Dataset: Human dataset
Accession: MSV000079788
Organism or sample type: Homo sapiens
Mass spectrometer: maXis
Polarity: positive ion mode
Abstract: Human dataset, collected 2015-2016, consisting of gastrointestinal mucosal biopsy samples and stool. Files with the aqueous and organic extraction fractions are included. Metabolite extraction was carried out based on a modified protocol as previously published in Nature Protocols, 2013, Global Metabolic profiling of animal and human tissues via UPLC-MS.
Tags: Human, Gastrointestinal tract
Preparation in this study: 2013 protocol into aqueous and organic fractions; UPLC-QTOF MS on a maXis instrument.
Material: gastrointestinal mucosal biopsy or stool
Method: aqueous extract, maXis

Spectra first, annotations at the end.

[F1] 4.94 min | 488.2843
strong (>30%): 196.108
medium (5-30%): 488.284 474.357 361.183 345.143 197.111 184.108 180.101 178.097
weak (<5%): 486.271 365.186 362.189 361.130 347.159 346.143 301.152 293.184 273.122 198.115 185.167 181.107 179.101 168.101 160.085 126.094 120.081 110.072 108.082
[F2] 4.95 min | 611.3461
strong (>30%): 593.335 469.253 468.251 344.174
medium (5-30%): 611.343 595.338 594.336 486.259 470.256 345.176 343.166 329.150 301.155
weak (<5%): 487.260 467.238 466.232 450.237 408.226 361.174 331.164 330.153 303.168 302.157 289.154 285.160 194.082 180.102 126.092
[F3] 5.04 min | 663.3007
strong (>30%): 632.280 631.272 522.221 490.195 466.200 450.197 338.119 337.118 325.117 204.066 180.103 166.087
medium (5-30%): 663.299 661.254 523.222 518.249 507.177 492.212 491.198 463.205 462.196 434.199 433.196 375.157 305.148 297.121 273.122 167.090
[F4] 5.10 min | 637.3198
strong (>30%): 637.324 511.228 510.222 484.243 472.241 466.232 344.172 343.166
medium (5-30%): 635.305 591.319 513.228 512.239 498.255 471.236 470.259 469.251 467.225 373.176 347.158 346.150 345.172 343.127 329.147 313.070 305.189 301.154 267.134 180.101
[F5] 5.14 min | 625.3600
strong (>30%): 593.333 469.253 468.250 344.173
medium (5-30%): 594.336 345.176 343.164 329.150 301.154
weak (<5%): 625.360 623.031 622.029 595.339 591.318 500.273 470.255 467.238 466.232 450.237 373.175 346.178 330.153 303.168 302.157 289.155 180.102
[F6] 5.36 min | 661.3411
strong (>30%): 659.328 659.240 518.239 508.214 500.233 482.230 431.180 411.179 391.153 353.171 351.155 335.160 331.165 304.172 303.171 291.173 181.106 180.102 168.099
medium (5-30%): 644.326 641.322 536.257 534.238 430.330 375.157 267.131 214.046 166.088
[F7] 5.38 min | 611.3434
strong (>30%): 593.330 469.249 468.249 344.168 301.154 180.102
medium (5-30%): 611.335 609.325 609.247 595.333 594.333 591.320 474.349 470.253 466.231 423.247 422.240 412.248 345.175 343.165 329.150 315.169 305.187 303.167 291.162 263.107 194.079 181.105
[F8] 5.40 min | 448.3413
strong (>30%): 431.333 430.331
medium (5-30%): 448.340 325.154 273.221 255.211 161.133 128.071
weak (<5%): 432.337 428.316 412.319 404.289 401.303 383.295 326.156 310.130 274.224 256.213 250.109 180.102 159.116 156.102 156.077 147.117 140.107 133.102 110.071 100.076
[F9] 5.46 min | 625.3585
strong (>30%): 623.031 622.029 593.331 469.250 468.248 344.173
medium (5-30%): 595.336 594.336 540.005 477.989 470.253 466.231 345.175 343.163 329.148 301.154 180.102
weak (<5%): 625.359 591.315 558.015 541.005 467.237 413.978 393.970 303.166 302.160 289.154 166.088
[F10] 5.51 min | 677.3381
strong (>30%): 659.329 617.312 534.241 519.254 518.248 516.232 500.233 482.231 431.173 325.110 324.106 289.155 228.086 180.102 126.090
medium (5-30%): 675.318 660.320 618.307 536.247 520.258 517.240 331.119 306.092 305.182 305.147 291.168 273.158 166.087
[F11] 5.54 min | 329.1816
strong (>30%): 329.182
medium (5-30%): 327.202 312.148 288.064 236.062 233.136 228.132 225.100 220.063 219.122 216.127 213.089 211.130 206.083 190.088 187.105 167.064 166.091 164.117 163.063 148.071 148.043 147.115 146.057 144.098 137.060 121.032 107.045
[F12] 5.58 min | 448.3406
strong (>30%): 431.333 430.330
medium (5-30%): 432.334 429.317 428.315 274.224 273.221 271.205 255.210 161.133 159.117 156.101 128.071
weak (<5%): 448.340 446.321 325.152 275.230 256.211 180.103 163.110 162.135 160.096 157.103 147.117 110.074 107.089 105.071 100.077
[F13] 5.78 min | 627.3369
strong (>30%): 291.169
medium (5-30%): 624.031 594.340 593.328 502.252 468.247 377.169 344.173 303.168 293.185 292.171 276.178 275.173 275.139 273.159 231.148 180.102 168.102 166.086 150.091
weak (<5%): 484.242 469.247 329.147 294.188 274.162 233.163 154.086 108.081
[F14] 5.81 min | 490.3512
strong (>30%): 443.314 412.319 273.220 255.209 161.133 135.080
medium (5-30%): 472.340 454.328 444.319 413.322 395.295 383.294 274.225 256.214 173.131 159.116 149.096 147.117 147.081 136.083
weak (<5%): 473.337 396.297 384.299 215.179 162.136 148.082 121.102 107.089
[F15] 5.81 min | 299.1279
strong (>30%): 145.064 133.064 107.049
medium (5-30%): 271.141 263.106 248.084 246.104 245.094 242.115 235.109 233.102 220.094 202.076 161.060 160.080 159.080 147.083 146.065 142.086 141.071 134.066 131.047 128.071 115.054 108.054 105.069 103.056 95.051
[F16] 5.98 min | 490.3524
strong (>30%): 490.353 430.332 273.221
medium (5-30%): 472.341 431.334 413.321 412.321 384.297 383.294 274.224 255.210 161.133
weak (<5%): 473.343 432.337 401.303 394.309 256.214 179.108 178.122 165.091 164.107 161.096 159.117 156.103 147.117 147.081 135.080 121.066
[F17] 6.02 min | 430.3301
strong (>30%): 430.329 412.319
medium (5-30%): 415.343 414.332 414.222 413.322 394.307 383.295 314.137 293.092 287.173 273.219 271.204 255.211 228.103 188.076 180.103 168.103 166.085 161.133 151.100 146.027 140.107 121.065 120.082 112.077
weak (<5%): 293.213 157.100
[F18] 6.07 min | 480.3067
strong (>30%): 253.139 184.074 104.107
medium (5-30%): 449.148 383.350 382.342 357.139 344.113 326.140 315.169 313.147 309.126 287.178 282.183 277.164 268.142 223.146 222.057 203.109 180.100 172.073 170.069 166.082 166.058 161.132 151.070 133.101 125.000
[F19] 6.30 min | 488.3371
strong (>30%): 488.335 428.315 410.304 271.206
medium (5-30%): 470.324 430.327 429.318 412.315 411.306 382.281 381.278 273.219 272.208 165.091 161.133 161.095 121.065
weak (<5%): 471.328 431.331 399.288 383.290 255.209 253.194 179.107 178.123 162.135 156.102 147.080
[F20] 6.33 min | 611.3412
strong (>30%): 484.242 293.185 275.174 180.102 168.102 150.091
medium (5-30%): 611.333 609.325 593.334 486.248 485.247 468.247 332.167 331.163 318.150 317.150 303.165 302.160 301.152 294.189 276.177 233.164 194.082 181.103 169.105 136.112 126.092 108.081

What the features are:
F1 (488.2843): Not annotated.
F2 (611.3461): Ion C33H47N4O7+, likely [M+H]+ of C33H46N4O7; structure open.
Peak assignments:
  m/z 611.343 precursor
  m/z 593.335 C33H45N4O6+ loss of H2O
  m/z 486.259 C26H36N3O6+
  m/z 344.174 C19H24N2O4+•
  m/z 343.166 C19H23N2O4+
  m/z 329.150 C18H21N2O4+
  m/z 301.155 C17H21N2O3+
  m/z 194.082 C10H12NO3+
  m/z 180.102 C10H14NO2+
Candidates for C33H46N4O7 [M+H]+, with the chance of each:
  CCC1C(C=C2NC(Cc3[nH]c(CC4NC(=O)C(C(C)O)=C4C)c(C)c3CCC(=O)O)=C(CCC(=O)O)C2C)NC(=O)C1C 6%
  CC=C1C(O)NC(Cc2[nH]c(C=c3[nH]c(=C(O)C4NC(=O)C(C)C4CC)c(C)c3CCC(=O)O)c(CCC(=O)O)c2C)C1C 6%
  other 88%
F3 (663.3007): Ion C35H43N4O9+, likely [M+H]+ of C35H42N4O9; structure open. Class: Tetrapyrroles and derivatives.
Peak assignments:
  m/z 663.299 precursor
  m/z 523.222 C32H31N2O5+
  m/z 522.221 C28H32N3O7+
  m/z 518.249 C26H36N3O8+
  m/z 507.177 C27H27N2O8+
  m/z 492.212 C27H30N3O6+
  m/z 490.195 C27H28N3O6+
  m/z 466.200 C30H28NO4+
  m/z 463.205 C23H31N2O8+
  m/z 433.196 C22H29N2O7+
  m/z 375.157 C19H23N2O6+
  m/z 337.118 C19H17N2O4+
  m/z 325.117 C18H17N2O4+
  m/z 305.148 C16H21N2O4+
  m/z 273.122 C15H17N2O3+
  m/z 204.066 C11H10NO3+
  m/z 166.087 C9H12NO2+
Candidates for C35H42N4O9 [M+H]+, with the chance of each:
  COC(=O)C1C(=O)c2c([nH]c(Cc3[nH]c(C=O)c(C)c3CCO)c2C)C1c1[nH]c(CC2NC(=O)C(CCO)=C2C)c(C)c1CCC(=O)O (in silico) 22%
  other 78%
F4 (637.3198): Unassigned.
F5 (625.3600): Ion C34H49N4O7+, likely [M+H]+ of C34H48N4O7; structure open.
Peak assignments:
  m/z 625.360 precursor
  m/z 593.333 C33H45N4O6+ loss of CH4O
  m/z 468.250 C26H34N3O5+
  m/z 344.173 C19H24N2O4+•
  m/z 343.164 C19H23N2O4+
  m/z 329.150 C18H21N2O4+
  m/z 301.154 C17H21N2O3+
F6 (661.3411): Not annotated.
F7 (611.3434): Ion C33H47N4O7+, likely [M+H]+ of C33H46N4O7; structure open.
Peak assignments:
  m/z 593.330 C33H45N4O6+ loss of H2O
  m/z 474.349 C31H44N3O+
  m/z 469.249 C30H33N2O3+
  m/z 468.249 C26H34N3O5+
  m/z 466.231 C26H32N3O5+
  m/z 423.247 C22H35N2O6+
  m/z 412.248 C25H34NO4+
  m/z 345.175 C14H25N4O6+
  m/z 343.165 C19H23N2O4+
  m/z 329.150 C18H21N2O4+
  m/z 315.169 C18H23N2O3+
  m/z 305.187 C17H25N2O3+
  m/z 301.154 C17H21N2O3+
  m/z 263.107 C18H15O2+
  m/z 180.102 C10H14NO2+
Candidates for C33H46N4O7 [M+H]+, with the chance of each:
  CCC1C(C=C2NC(Cc3[nH]c(CC4NC(=O)C(C(C)O)=C4C)c(C)c3CCC(=O)O)=C(CCC(=O)O)C2C)NC(=O)C1C 6%
  CC=C1C(O)NC(Cc2[nH]c(C=c3[nH]c(=C(O)C4NC(=O)C(C)C4CC)c(C)c3CCC(=O)O)c(CCC(=O)O)c2C)C1C 6%
  other 88%
F8 (448.3413): The ion is C27H46NO4+.
Peak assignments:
  m/z 448.340 precursor
  m/z 430.331 C27H44NO3+ loss of H2O
  m/z 273.221 C19H29O+
  m/z 255.211 C19H27+
  m/z 161.133 C12H17+
  m/z 156.102 C8H14NO2+
  m/z 128.071 C6H10NO2+
F9 (625.3585): Ion C34H49N4O7+, likely [M+H]+ of C34H48N4O7; structure open.
Peak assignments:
  m/z 625.359 precursor
  m/z 593.331 C33H45N4O6+ loss of CH4O
  m/z 468.248 C26H34N3O5+
  m/z 344.173 C19H24N2O4+•
  m/z 343.163 C16H25NO7+•
  m/z 329.148 C18H21N2O4+
  m/z 303.166 C12H23N4O5+
  m/z 301.154 C17H21N2O3+
  m/z 180.102 C10H14NO2+
F10 (677.3381): C28H47F2N8O9+ fits the precursor and fragments; [M+H]+ of C28H46F2N8O9. Structure not assigned.
Peak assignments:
  m/z 660.320 C28H44F2N7O9+ loss of NH3
  m/z 659.329 C28H45F2N8O8+ loss of H2O
  m/z 618.307 C26H42F2N7O8+ loss of C2H5NO
  m/z 617.312 C27H43F2N6O8+ loss of CH4N2O
  m/z 536.247 C20H35FN7O9+
  m/z 228.086 C10H14NO5+
  m/z 180.102 C10H14NO2+
F11 (329.1816): Not annotated.
F12 (448.3406): The ion is C27H46NO4+.
Peak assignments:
  m/z 448.340 precursor
  m/z 430.330 C27H44NO3+ loss of H2O
  m/z 273.221 C19H29O+
  m/z 271.205 C19H27O+
  m/z 255.210 C19H27+
  m/z 161.133 C12H17+
  m/z 160.096 C7H14NO3+
  m/z 159.117 C12H15+
  m/z 156.101 C8H14NO2+
  m/z 147.117 C11H15+
  m/z 128.071 C6H10NO2+
F13 (627.3369): Ion C33H47N4O8+, likely [M+H]+ of C33H46N4O8; structure open. Class: Tetrapyrroles and derivatives.
Peak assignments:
  m/z 502.252 C26H36N3O7+
  m/z 377.169 C19H25N2O6+
  m/z 293.185 C16H25N2O3+
  m/z 291.169 C16H23N2O3+
  m/z 275.139 C15H19N2O3+
  m/z 273.159 C16H21N2O2+
  m/z 180.102 C10H14NO2+
  m/z 168.102 C9H14NO2+
  m/z 166.086 C9H12NO2+
  m/z 154.086 C8H12NO2+
  m/z 150.091 C9H12NO+
  m/z 108.081 C7H10N+
F14 (490.3512): The ion is C29H48NO5+.
Peak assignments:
  m/z 472.340 C29H46NO4+ loss of H2O
  m/z 443.314 C28H43O4+ loss of CH5NO
  m/z 395.295 C27H39O2+ loss of C2H9NO3
  m/z 383.294 C26H39O2+
  m/z 273.220 C19H29O+
  m/z 215.179 C16H23+
  m/z 161.133 C12H17+
  m/z 149.096 C10H13O+
  m/z 147.117 C11H15+
  m/z 147.081 C10H11O+
  m/z 135.080 C9H11O+
F15 (299.1279): The ion is C18H19O4+.
Peak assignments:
  m/z 263.106 C18H15O2+ loss of 2 H2O
  m/z 161.060 C10H9O2+
  m/z 159.080 C11H11O+
  m/z 141.071 C11H9+
  m/z 133.064 C9H9O+
  m/z 115.054 C9H7+
  m/z 107.049 C7H7O+
Candidates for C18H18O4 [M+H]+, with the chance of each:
  Enterolactone, O=C1OCC(Cc2cccc(O)c2)C1Cc1cccc(O)c1 26%
  3,4-bis[(4-hydroxyphenyl)methyl]oxolan-2-one, O=C1OCC(Cc2ccc(O)cc2)C1Cc1ccc(O)cc1 8%
  other 66%
F16 (490.3524): Ion C29H48NO5+, likely [M+H]+ of C29H47NO5; structure open. Class: Steroids and steroid derivatives.
Peak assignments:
  m/z 490.353 precursor
  m/z 472.341 C29H46NO4+ loss of H2O
  m/z 430.332 C27H44NO3+ loss of C2H4O2
  m/z 412.321 C27H42NO2+ loss of C2H6O3
  m/z 383.294 C26H39O2+
  m/z 273.221 C19H29O+
  m/z 255.210 C19H27+
  m/z 178.122 C11H16NO+
  m/z 165.091 C10H13O2+
  m/z 161.133 C12H17+
  m/z 161.096 C11H13O+
  m/z 121.066 C8H9O+
Candidates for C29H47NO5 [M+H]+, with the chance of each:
  CC(=O)OC1CC(CO)CNC12OC1CC3C4CCC5CC(O)CCC5(C)C4CCC3(C)C1C2C (in silico) 15%
  CC(=O)OC1CCC2(C)C(CCC3C2CCC2(C)C3CC3OC4(NCC(CO)CC4O)C(C)C32)C1 (in silico) 3%
  other 82%
F17 (430.3301): The ion is C27H44NO3+.
Peak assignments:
  m/z 430.329 precursor
  m/z 412.319 C27H42NO2+ loss of H2O
  m/z 383.295 C26H39O2+ loss of CH5NO
  m/z 293.213 C18H29O3+
  m/z 255.211 C19H27+
  m/z 180.103 C10H14NO2+
  m/z 166.085 C9H12NO2+
  m/z 161.133 C12H17+
  m/z 140.107 C8H14NO+
  m/z 121.065 C8H9O+
  m/z 120.082 C8H10N+
F18 (480.3067): LPC 15:1, C23H46NO7P, [M+H]+; lysophosphatidylcholine by its class-specific fragments. Double-bond position and branching are not determined.
Peak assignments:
  m/z 287.178 C15H28O3P+
  m/z 282.183 C12H29NO4P+
  m/z 223.146 C10H24O3P+
  m/z 184.074 C5H15NO4P+
  m/z 172.073 C4H15NO4P+
  m/z 161.132 C12H17+
  m/z 133.101 C10H13+
  m/z 125.000 C2H6O4P+
  m/z 104.107 C5H14NO+
F19 (488.3371): Ion C29H46NO5+, likely [M+H]+ of C29H45NO5; structure open.
Peak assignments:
  m/z 488.335 precursor
  m/z 470.324 C29H44NO4+ loss of H2O
  m/z 428.315 C27H42NO3+ loss of C2H4O2
  m/z 410.304 C27H40NO2+ loss of C2H6O3
  m/z 381.278 C26H37O2+
  m/z 271.206 C19H27O+
  m/z 165.091 C10H13O2+
  m/z 161.133 C12H17+
  m/z 161.095 C11H13O+
  m/z 121.065 C8H9O+
F20 (611.3412): Ion C33H47N4O7+, likely [M+H]+ of C33H46N4O7; structure open. Class: Tetrapyrroles and derivatives.
Peak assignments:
  m/z 593.334 C33H45N4O6+ loss of H2O
  m/z 484.242 C26H34N3O6+
  m/z 468.247 C26H34N3O5+
  m/z 331.163 C18H23N2O4+
  m/z 318.150 C21H20NO2+
  m/z 317.150 C17H21N2O4+
  m/z 303.165 C12H23N4O5+
  m/z 302.160 C14H24NO6+
  m/z 301.152 C14H23NO6+•
  m/z 293.185 C16H25N2O3+
  m/z 275.174 C16H23N2O2+
  m/z 233.164 C14H21N2O+
  m/z 194.082 C10H12NO3+
  m/z 180.102 C10H14NO2+
  m/z 168.102 C9H14NO2+
  m/z 150.091 C9H12NO+
  m/z 136.112 C9H14N+
  m/z 126.092 C7H12NO+
  m/z 108.081 C7H10N+
